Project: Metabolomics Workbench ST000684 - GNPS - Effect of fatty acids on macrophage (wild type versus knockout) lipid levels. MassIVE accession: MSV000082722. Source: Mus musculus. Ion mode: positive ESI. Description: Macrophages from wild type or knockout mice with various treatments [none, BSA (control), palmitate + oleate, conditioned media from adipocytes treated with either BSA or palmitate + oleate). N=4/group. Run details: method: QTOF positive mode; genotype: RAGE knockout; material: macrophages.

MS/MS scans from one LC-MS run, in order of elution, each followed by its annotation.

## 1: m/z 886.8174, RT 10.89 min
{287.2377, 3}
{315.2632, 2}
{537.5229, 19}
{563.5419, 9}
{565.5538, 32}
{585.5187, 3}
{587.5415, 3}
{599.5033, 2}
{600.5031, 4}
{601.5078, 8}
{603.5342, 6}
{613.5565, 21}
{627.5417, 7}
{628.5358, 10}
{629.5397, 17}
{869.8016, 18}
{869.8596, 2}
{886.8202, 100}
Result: The ion is C57H108NO5+. Likely class: Glycerolipids.
Fragment ions: 886.8202: C57H108NO5+ precursor; 869.8016: C57H105O5+ loss of NH3; 613.5565: C41H73O3+; 603.5342: C39H71O4+; 587.5415: C39H71O3+; 565.5538: C37H73O3+; 563.5419: C37H71O3+; 537.5229: C35H69O3+; 287.2377: C20H31O+

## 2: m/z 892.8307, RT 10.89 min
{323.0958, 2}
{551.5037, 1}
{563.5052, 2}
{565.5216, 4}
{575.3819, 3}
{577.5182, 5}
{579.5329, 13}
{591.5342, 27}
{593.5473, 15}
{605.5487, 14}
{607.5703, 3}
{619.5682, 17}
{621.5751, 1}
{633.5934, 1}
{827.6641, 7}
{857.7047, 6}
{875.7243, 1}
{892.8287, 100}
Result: triacylglycerol; TG 53:1; C56H106O6; [M+NH4]+.
Fragment ions: 892.8287: C56H110NO6+ precursor; 619.5682: C40H75O4+; 607.5703: C39H75O4+; 605.5487: C39H73O4+; 593.5473: C38H73O4+; 591.5342: C38H71O4+; 579.5329: C37H71O4+; 577.5182: C37H69O4+; 565.5216: C36H69O4+; 563.5052: C36H67O4+; 551.5037: C35H67O4+

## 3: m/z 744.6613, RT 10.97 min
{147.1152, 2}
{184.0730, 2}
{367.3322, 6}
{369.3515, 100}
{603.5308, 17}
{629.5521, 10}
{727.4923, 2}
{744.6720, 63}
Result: Level 3: CE 24:5 | C51H82O2 | [M+NH4]+.
Fragment ions: 744.6720: C51H86NO2+ precursor; 369.3515: C27H45+

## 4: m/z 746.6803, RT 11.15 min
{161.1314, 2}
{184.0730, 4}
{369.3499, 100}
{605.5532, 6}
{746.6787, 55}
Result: Fragments are those of a cholesteryl ester. Mass fits CE 24:4, C51H84O2, as [M+NH4]+.
Fragment ions: 746.6787: C51H88NO2+ precursor; 369.3499: C27H45+

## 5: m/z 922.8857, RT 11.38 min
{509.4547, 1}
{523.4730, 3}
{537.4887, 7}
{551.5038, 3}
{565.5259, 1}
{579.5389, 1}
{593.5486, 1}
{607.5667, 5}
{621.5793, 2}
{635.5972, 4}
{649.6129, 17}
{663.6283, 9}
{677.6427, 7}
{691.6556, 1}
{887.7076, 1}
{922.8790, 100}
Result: Ion C58H116NO6+, likely [M+NH4]+ of C58H112O6; structure open. Likely class: Glycerolipids.
Fragment ions: 922.8790: C58H116NO6+ precursor; 677.6427: C44H85O4+; 663.6283: C43H83O4+; 649.6129: C42H81O4+; 635.5972: C41H79O4+; 621.5793: C40H77O4+; 607.5667: C39H75O4+; 593.5486: C38H73O4+; 579.5389: C37H71O4+; 551.5038: C35H67O4+; 537.4887: C34H65O4+; 523.4730: C33H63O4+; 509.4547: C32H61O4+

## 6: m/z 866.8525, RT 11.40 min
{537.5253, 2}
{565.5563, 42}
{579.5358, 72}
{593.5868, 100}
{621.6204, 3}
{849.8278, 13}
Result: Ion formula probably C55H112NO5+.
Fragment ions: 849.8278: C55H109O5+ loss of NH3; 593.5868: C39H77O3+; 565.5563: C37H73O3+

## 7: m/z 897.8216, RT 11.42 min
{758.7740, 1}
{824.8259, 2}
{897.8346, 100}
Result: Ion formula probably C57H110NaO5+.

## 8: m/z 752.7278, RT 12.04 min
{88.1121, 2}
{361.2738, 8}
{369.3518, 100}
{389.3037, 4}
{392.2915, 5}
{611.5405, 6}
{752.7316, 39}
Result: Fragments are those of a cholesteryl ester. Mass fits CE 24:1, C51H90O2, as [M+NH4]+.
Fragment ions: 752.7316: C51H94NO2+ precursor; 369.3518: C27H45+
